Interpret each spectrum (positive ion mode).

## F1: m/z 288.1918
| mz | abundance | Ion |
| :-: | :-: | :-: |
| 72.081 | 999 | C4H10N+ |
| 86.096 | 894 | C5H12N+ |
| 185.165 | 387 | C10H21N2O+ |
| 213.160 | 205 | C11H21N2O2+ loss of C2H5NO2 |
| 189.123 | 117 | C8H17N2O3+ loss of C5H9NO |
| 55.054 | 89 | C4H7+ |
| 171.150 | 74 | C9H19N2O+ |
| 69.070 | 54 | C5H9+ |
| 199.144 | 52 | C10H19N2O2+ loss of C3H7NO2 |
| 70.065 | 51 | C4H8N+ |
| 130.086 | 34 |  |
Best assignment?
Likely formula C13H25N3O4 ([M+H]+, ion C13H26N3O4+). (p = 0.99). Retention 143 s.
Candidates for C13H25N3O4 [M+H]+, with the chance of each: 43% Ile-Val-Gly, CCC(C)C(N)C(=O)NC(C(=O)NCC(=O)O)C(C)C | 4% Val-Ile-Gly, CCC(C)C(NC(=O)C(N)C(C)C)C(=O)NCC(=O)O | 53% not listed

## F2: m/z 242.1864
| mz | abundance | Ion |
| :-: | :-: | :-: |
| 242.186 | 999 | precursor |
| 225.160 | 850 | C12H21N2O2+ loss of NH3 |
| 84.081 | 413 | C5H10N+ |
| 86.096 | 358 | C5H12N+ |
| 141.102 | 346 | C7H13N2O+ |
| 197.165 | 256 | C11H21N2O+ loss of CH3NO |
| 113.107 | 198 | C6H13N2+ |
| 83.060 | 182 | C4H7N2+ |
| 85.040 | 152 | C3H5N2O+ |
| 112.076 | 136 | C6H10NO+ |
| 152.143 | 125 | C10H18N+ loss of C2H6N2O2 |
| 113.035 | 73 | C4H5N2O2+ |
| 129.102 | 61 | C6H13N2O+ |
| 69.070 | 52 | C5H9+ |
| 96.081 | 47 | C6H10N+ |
| 169.097 | 44 | C8H13N2O2+ loss of C4H11N |
| 180.139 | 28 |  |
| 67.054 | 28 |  |
Identity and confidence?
Likely formula C12H23N3O2 ([M+H]+, ion C12H24N3O2+). (p = 0.72). Retention 144 s.
Candidates for C12H23N3O2 [M+H]+, with the chance of each: 40% 3-(4-aminobutyl)-6-(2-methylpropyl)piperazine-2,5-dione, CC(C)CC1NC(=O)C(CCCCN)NC1=O | 10% 3-(4-aminobutyl)-6-[(2S)-butan-2-yl]piperazine-2,5-dione, CCC(C)C1NC(=O)C(CCCCN)NC1=O (in silico) | 50% not listed

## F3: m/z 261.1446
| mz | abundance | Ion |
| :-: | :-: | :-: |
| 86.096 | 999 | C5H12N+ |
| 84.044 | 986 | C4H6NO+ |
| 243.134 | 557 | C11H19N2O4+ loss of H2O |
| 132.102 | 520 | C6H14NO2+ |
| 197.129 | 465 | C10H17N2O2+ loss of CH2O2 + H2O |
| 102.055 | 166 | C4H8NO2+ |
| 56.050 | 67 | C3H6N+ |
| 225.123 | 58 | C11H17N2O3+ loss of 2 H2O |
| 129.066 | 51 | C5H9N2O2+ |
| 72.081 | 42 | C4H10N+ |
| 143.118 | 40 | C7H15N2O+ |
| 87.100 | 40 |  |
| 141.066 | 40 |  |
Identity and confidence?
Likely formula C11H20N2O5 ([M+H]+, ion C11H21N2O5+). (p = 0.99). Retention 147 s.
Candidates for C11H20N2O5 [M+H]+, with the chance of each: 43% glutamylisoleucine, CCC(C)C(NC(=O)C(N)CCC(=O)O)C(=O)O | 3% Glu-Leu, CC(C)CC(NC(=O)C(N)CCC(=O)O)C(=O)O | 3% gamma-Glu-Ile, CCC(C)C(NC(=O)CCC(N)C(=O)O)C(=O)O | 51% not listed

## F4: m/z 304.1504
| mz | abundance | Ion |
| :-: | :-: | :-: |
| 86.096 | 999 | C5H12N+ |
| 187.144 | 794 | C9H19N2O2+ |
| 215.139 | 324 | C10H19N2O3+ loss of C2H3NO3 |
| 245.129 | 291 |  |
| 127.050 | 290 | C5H7N2O2+ |
| 74.060 | 281 | C3H8NO+ |
| 132.102 | 238 | C6H14NO2+ |
| 101.071 | 226 | C4H9N2O+ |
| 217.133 | 134 |  |
| 98.060 | 125 | C5H8NO+ |
| 173.056 | 116 | C6H9N2O4+ |
| 142.123 | 108 | C8H16NO+ |
| 88.039 | 106 | C3H6NO2+ |
| 56.050 | 99 | C3H6N+ |
| 145.061 | 73 | C5H9N2O3+ |
| 84.044 | 72 | C4H6NO+ |
| 143.118 | 66 | C7H15N2O+ |
| 70.065 | 65 | C4H8N+ |
Annotation?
Likely formula C12H21N3O6 ([M+H]+, ion C12H22N3O6+). (p = 0.99). Retention 147 s.

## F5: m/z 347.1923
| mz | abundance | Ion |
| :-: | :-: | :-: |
| 86.096 | 999 | C5H12N+ |
| 72.081 | 373 | C4H10N+ |
| 74.060 | 256 | C3H8NO+ |
| 216.098 | 179 | C8H14N3O4+ |
| 185.165 | 171 | C10H21N2O+ |
| 84.044 | 132 | C4H6NO+ |
| 329.181 | 120 |  |
| 188.103 | 100 | C7H14N3O3+ |
| 60.045 | 98 | C2H6NO+ |
| 87.055 | 85 | C3H7N2O+ |
| 159.076 | 82 | C6H11N2O3+ |
| 143.118 | 78 | C7H15N2O+ |
| 213.160 | 75 | C11H21N2O2+ |
| 129.066 | 75 | C5H9N2O2+ |
| 143.082 | 74 | C6H11N2O2+ |
| 56.050 | 73 | C3H6N+ |
| 87.100 | 70 |  |
| 171.077 | 62 | C7H11N2O3+ |
Identity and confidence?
Likely formula C14H26N4O6 ([M+H]+, ion C14H27N4O6+). (p = 0.97). Retention 148 s.

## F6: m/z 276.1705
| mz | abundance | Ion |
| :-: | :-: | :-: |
| 276.171 | 999 | precursor |
| 259.144 | 772 | C15H19N2O2+ loss of NH3 |
| 120.081 | 532 | C8H10N+ |
| 84.081 | 477 | C5H10N+ |
| 86.096 | 313 | C5H12N+ |
| 175.087 | 300 | C10H11N2O+ |
| 60.045 | 186 | C2H6NO+ |
| 231.149 | 184 | C14H19N2O+ loss of CH3NO |
| 132.102 | 163 | C6H14NO2+ |
| 112.076 | 134 | C6H10NO+ |
| 130.065 | 112 | C9H8N+ |
| 186.128 | 110 | C13H16N+ loss of C2H6N2O2 |
| 129.102 | 86 | C6H13N2O+ |
| 203.082 | 85 | C11H11N2O2+ loss of C4H11N |
| 189.124 | 85 |  |
| 83.060 | 81 | C4H7N2+ |
| 145.061 | 74 |  |
| 113.034 | 71 | C4H5N2O2+ |
What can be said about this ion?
Ion formula C15H22N3O2+; adduct and structure open. (p = 1.00). Retention 148 s.
Candidates for C15H21N3O2 [M+H]+, with the chance of each: 41% 3-(4-aminobutyl)-6-benzylpiperazine-2,5-dione, NCCCCC1NC(=O)C(Cc2ccccc2)NC1=O | 59% not listed

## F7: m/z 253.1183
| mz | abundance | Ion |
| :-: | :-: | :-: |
| 120.081 | 999 | C8H10N+ |
| 60.045 | 766 | C2H6NO+ |
| 166.086 | 638 | C9H12NO2+ loss of C3H5NO2 |
| 253.118 | 193 | precursor |
| 207.113 | 157 | C11H15N2O2+ loss of CH2O2 |
| 235.108 | 48 | C12H15N2O3+ loss of H2O |
| 103.054 | 32 |  |
Annotation?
C12H16N2O4, [M+H]+: Ser-phe or an isomer (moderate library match). NC(CO)C(=O)NC(Cc1ccccc1)C(=O)O. Retention 151 s.

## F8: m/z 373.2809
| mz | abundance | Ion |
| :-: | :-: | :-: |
| 86.096 | 999 | C5H12N+ |
| 373.281 | 435 | precursor |
| 147.113 | 394 | C6H15N2O2+ |
| 84.081 | 382 | C5H10N+ |
| 130.086 | 229 | C6H12NO2+ |
| 129.102 | 176 | C6H13N2O+ |
| 199.180 | 144 | C11H23N2O+ |
| 260.196 | 77 | C12H26N3O3+ |
| 70.065 | 73 | C4H8N+ |
| 227.175 | 47 | C12H23N2O2+ |
Annotation?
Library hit: isoleucylisoleucyllysine; C18H36N4O4; [M+H]+; CCC(C)C(N)C(=O)NC(C(=O)NC(CCCCN)C(=O)O)C(C)CC. Stereochemistry is not determined. Retention 152 s.

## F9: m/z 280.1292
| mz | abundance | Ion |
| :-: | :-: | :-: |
| 120.081 | 999 | C8H10N+ phenylalanine immonium |
| 200.071 | 951 | C12H10NO2+ loss of CH8N2O2 |
| 246.076 | 654 |  |
| 175.087 | 644 | C10H11N2O+ |
| 87.055 | 599 | C3H7N2O+ |
| 221.092 | 525 | C11H13N2O3+ from *C(N)C(=O)NC(Cc1ccccc1)C(=O)O |
| 263.102 | 361 | C13H15N2O4+ loss of NH3 |
| 166.086 | 302 | C9H12NO2+ from *NC(Cc1ccccc1)C(=O)O |
| 103.054 | 280 | C8H7+ |
| 182.060 | 256 | C12H8NO+ loss of CH10N2O3 |
| 172.076 | 254 | C11H10NO+ |
| 234.123 | 157 | C12H16N3O2+ loss of CH2O2 |
| 70.029 | 147 |  |
| 131.049 | 146 | C9H7O+ |
| 245.092 | 115 | C13H13N2O3+ loss of H2O + NH3 |
| 107.049 | 113 | C7H7O+ |
| 130.065 | 101 | C9H8N+ |
| 217.097 | 98 | C12H13N2O2+ loss of CH5NO2 |
Annotation?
[M+H]+, C13H17N3O4, c1ccccc1CC(NC(=O)C(N)CC(N)=O)C(=O)O, asparaginyl-phenylalanine [level 2]. Retention 161 s.

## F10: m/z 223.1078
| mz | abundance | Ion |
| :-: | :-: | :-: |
| 120.081 | 999 | C8H10N+ phenylalanine immonium |
| 166.086 | 366 | C9H12NO2+ from *NC(Cc1ccccc1)C(=O)O |
| 177.102 | 137 | C10H13N2O+ loss of CH2O2 |
| 223.108 | 39 | precursor |
| 103.054 | 32 | C8H7+ |
Identity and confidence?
Putatively Glycyl-L-phenylalanine (C11H14N2O3, [M+H]+): NCC(=O)NC(Cc1ccccc1)C(=O)O. Retention 165 s.

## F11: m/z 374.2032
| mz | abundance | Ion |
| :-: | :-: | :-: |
| 86.096 | 999 | C5H12N+ |
| 200.139 | 412 | C9H18N3O2+ |
| 143.118 | 213 | C7H15N2O+ |
| 114.066 | 193 | C4H8N3O+ |
| 228.135 | 185 | C10H18N3O3+ |
| 70.065 | 159 | C4H8N+ |
| 84.081 | 157 | C5H10N+ |
| 87.055 | 151 | C3H7N2O+ |
| 204.098 | 149 | C7H14N3O4+ |
| 155.118 | 121 | C8H15N2O+ |
| 124.039 | 95 | C6H6NO2+ |
| 187.071 | 92 | C7H11N2O4+ |
| 72.081 | 76 | C4H10N+ |
| 141.102 | 74 | C7H13N2O+ |
| 170.044 | 72 | C7H8NO4+ |
| 88.039 | 71 | C3H6NO2+ |
| 69.070 | 68 | C5H9+ |
| 171.113 | 68 | C8H15N2O2+ |
Which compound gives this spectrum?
Likely formula C15H27N5O6 ([M+H]+, ion C15H28N5O6+). (p = 0.97). Retention 171 s.

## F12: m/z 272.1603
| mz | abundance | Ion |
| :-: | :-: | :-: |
| 116.071 | 999 | C5H10NO2+ |
| 72.081 | 503 | C4H10N+ |
| 70.065 | 477 | C4H8N+ |
| 129.102 | 399 | C6H13N2O+ |
| 86.096 | 230 | C5H12N+ |
| 157.097 | 68 | C7H13N2O2+ |
| 212.146 | 52 |  |
| 272.163 | 33 | precursor |
| 213.150 | 32 |  |
| 231.170 | 31 |  |
Identity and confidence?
Likely formula C12H21N3O4 ([M+H]+, ion C12H22N3O4+). (p = 0.99). Retention 171 s.
Candidates for C12H21N3O4 [M+H]+, with the chance of each: 8% Val-Gly-Pro, CC(C)C(N)C(=O)NCC(=O)N1CCCC1C(=O)O | 8% Gly-Val-Pro, CC(C)C(NC(=O)CN)C(=O)N1CCCC1C(=O)O | 84% not listed

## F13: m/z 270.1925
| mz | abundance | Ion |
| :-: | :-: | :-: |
| 270.192 | 999 | precursor |
| 211.144 | 806 | C11H19N2O2+ loss of CH5N3 |
| 183.149 | 430 | C10H19N2O+ loss of C2H5N3O |
| 98.060 | 336 | C5H8NO+ |
| 86.096 | 107 | C5H12N+ |
| 253.166 | 83 | C12H21N4O2+ loss of NH3 |
| 166.123 | 75 | C10H16NO+ |
| 138.128 | 71 | C9H16N+ |
| 141.102 | 70 | C7H13N2O+ |
| 70.065 | 67 | C4H8N+ |
| 113.107 | 48 | C6H13N2+ |
| 60.056 | 32 |  |
| 110.060 | 30 |  |
| 85.039 | 29 |  |
| 182.165 | 25 |  |
Identity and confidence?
Likely formula C12H23N5O2 ([M+H]+, ion C12H24N5O2+). (p = 1.00). Retention 174 s.
Candidates for C12H23N5O2 [M+H]+, with the chance of each: 44% cyclo(L-Leu-Arg), CC(C)CC1NC(=O)C(CCCNC(=N)N)NC1=O | 7% CCC(C)C1NC(=O)C(CCCNC(=N)N)NC1=O (in silico) | 49% not listed

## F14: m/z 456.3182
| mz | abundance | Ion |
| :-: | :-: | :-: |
| 70.065 | 999 | C4H8N+ |
| 244.165 | 702 | C11H22N3O3+ |
| 456.319 | 603 | precursor |
| 72.081 | 382 | C4H10N+ |
| 86.096 | 354 | C5H12N+ |
| 84.081 | 286 | C5H10N+ |
| 147.113 | 216 | C6H15N2O2+ |
| 129.102 | 202 | C6H13N2O+ |
| 130.086 | 142 | C6H12NO2+ |
| 226.155 | 102 | C11H20N3O2+ |
| 185.164 | 95 | C10H21N2O+ |
| 101.107 | 53 | C5H13N2+ |
| 110.071 | 49 | C5H8N3+ |
| 55.054 | 35 |  |
What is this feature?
Ion formula C22H42N5O5+; adduct and structure open. (p = 1.00). Retention 174 s.

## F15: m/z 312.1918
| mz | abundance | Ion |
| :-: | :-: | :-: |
| 70.065 | 999 | C4H8N+ |
| 312.192 | 250 | precursor |
| 215.139 | 216 | C10H19N2O3+ loss of C5H7NO |
| 213.123 | 153 | C10H17N2O3+ loss of C5H9NO |
| 116.070 | 58 | C5H10NO2+ |
| 98.060 | 33 |  |
| 197.128 | 31 |  |
What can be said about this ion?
Likely formula C15H25N3O4 ([M+H]+, ion C15H26N3O4+). Likely class: Polypeptides. (p = 1.00). Retention 175 s.
Candidates for C15H25N3O4 [M+H]+, with the chance of each: 39% Pro-Pro-Val, CC(C)C(NC(=O)C1CCCN1C(=O)C1CCCN1)C(=O)O | 11% Val-pro-pro, CC(C)C(N)C(=O)N1CCCC1C(=O)N1CCCC1C(=O)O | 7% Pro-Val-Pro, CC(C)C(NC(=O)C1CCCN1)C(=O)N1CCCC1C(=O)O | 43% not listed

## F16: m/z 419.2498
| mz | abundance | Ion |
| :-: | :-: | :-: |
| 72.081 | 999 | C4H10N+ |
| 173.128 | 727 | C8H17N2O2+ |
| 201.123 | 494 | C9H17N2O3+ |
| 71.086 | 382 | C5H11+ |
| 219.134 | 374 | C9H19N2O4+ |
| 86.096 | 373 | C5H12N+ |
| 149.023 | 360 | C8H5O3+ |
| 74.060 | 231 | C3H8NO+ |
| 85.101 | 208 | C6H13+ |
| 57.070 | 194 | C4H9+ |
| 101.071 | 166 | C4H9N2O+ |
| 110.071 | 163 | C5H8N3+ |
| 70.065 | 143 | C4H8N+ |
| 300.192 | 109 | C14H26N3O4+ |
| 84.044 | 95 | C4H6NO+ |
| 128.107 | 90 | C7H14NO+ |
| 56.050 | 90 | C3H6N+ |
| 129.102 | 64 | C6H13N2O+ |
What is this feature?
Likely formula C18H34N4O7 ([M+H]+, ion C18H35N4O7+). (p = 0.98). Retention 177 s.

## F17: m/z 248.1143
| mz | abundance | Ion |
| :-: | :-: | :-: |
| 248.114 | 999 | precursor |
| 230.103 | 260 | C11H12N5O+ loss of H2O |
| 215.080 | 172 | C10H9N5O+• |
| 217.096 | 89 | C10H11N5O+• |
| 202.071 | 54 |  |
| 214.072 | 49 | C10H8N5O+ loss of CH6O |
| 218.103 | 35 | C10H12N5O+ loss of CH2O |
| 86.096 | 19 |  |
| 189.100 | 18 |  |
| 185.071 | 17 |  |
| 70.065 | 16 | C4H8N+ |
| 203.080 | 13 |  |
| 216.086 | 13 |  |
| 88.039 | 11 | C3H6NO2+ |
| 96.068 | 11 |  |
| 72.081 | 10 |  |
| 202.088 | 9 |  |
| 110.071 | 9 |  |
Which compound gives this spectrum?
Likely formula C11H13N5O2 ([M+H]+, ion C11H14N5O2+). (p = 0.77). Retention 177 s.
Candidates for C11H13N5O2 [M+H]+, with the chance of each: 17% CC(CO)c1cn2c3nc[nH]c3c(=O)n(C)c2n1 (in silico) | 83% not listed

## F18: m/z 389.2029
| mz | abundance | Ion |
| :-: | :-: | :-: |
| 86.096 | 999 | C5H12N+ |
| 84.044 | 624 | C4H6NO+ |
| 72.081 | 330 | C4H10N+ |
| 132.102 | 209 | C6H14NO2+ |
| 129.066 | 170 | C5H9N2O2+ |
| 157.134 | 166 | C8H17N2O+ |
| 371.191 | 158 | C16H27N4O6+ loss of H2O |
| 83.060 | 152 | C4H7N2+ |
| 240.098 | 147 | C10H14N3O4+ |
| 70.065 | 135 | C4H8N+ |
| 102.055 | 132 | C4H8NO2+ |
| 84.081 | 107 | C5H10N+ |
| 212.103 | 96 | C9H14N3O3+ |
| 205.082 | 90 | C7H13N2O5+ |
| 101.071 | 71 | C4H9N2O+ |
| 197.129 | 67 | C10H17N2O2+ |
| 56.050 | 67 | C3H6N+ |
| 185.129 | 64 | C9H17N2O2+ |
Best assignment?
Likely formula C16H28N4O7 ([M+H]+, ion C16H29N4O7+). (p = 0.98). Retention 178 s.
Candidates for C16H28N4O7 [M+H]+, with the chance of each: 6% Gln-Glu-Ile, CCC(C)C(NC(=O)C(CCC(=O)O)NC(=O)C(N)CCC(N)=O)C(=O)O | 4% Glu-Gln-Ile, CCC(C)C(NC(=O)C(CCC(N)=O)NC(=O)C(N)CCC(=O)O)C(=O)O | 90% not listed

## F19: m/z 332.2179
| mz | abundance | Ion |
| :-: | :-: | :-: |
| 86.096 | 999 | C5H12N+ |
| 72.081 | 433 | C4H10N+ |
| 185.165 | 269 | C10H21N2O+ |
| 213.160 | 184 | C11H21N2O2+ |
| 199.180 | 113 | C11H23N2O+ |
| 69.070 | 77 | C5H9+ |
| 203.127 | 71 | C10H19O4+ |
| 259.190 | 63 | C14H27O4+ loss of CH3N3O |
| 227.175 | 50 | C12H23N2O2+ |
| 121.101 | 43 | C9H13+ |
| 55.055 | 41 | C4H7+ |
| 139.112 | 38 |  |
| 84.044 | 37 |  |
Best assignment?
Likely formula C15H29N3O5 ([M+H]+, ion C15H30N3O5+). (p = 0.99). Retention 179 s.
Candidates for C15H29N3O5 [M+H]+, with the chance of each: 12% Leu-Val-Thr, CC(C)CC(N)C(=O)NC(C(=O)NC(C(=O)O)C(C)O)C(C)C | 8% Ile-Val-Thr, CCC(C)C(N)C(=O)NC(C(=O)NC(C(=O)O)C(C)O)C(C)C | 80% not listed

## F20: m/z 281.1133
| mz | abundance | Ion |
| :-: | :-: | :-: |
| 120.081 | 999 | C8H10N+ phenylalanine immonium |
| 166.086 | 382 | C9H12NO2+ |
| 88.039 | 306 | C3H6NO2+ |
| 200.070 | 149 | C12H10NO2+ loss of CH7NO3 |
| 235.107 | 148 | C12H15N2O3+ loss of CH2O2 |
| 175.087 | 140 | C10H11N2O+ |
| 246.076 | 115 | C13H12NO4+ loss of H2O + NH3 |
| 103.054 | 86 | C8H7+ |
| 221.092 | 80 | C11H13N2O3+ from *C(N)C(O)=NC(Cc1ccccc1)C(=O)O |
| 281.115 | 76 | precursor |
| 130.065 | 48 | C9H8N+ |
| 263.103 | 45 | C13H15N2O4+ loss of H2O |
| 172.076 | 43 | C11H10NO+ |
| 182.060 | 39 | C12H8NO+ loss of CH9NO4 |
| 131.049 | 39 | C9H7O+ |
Identity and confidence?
[M+H]+, C13H16N2O5, NC(CC(=O)O)C(O)=NC(Cc1ccccc1)C(=O)O, Asp-Phe [level 2]. Retention 181 s.

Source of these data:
Organism: Mus musculus
MS platform: Q Exactive
Sample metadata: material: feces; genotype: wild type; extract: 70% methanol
Data set: BAAT knockout mouse metabolome
MassIVE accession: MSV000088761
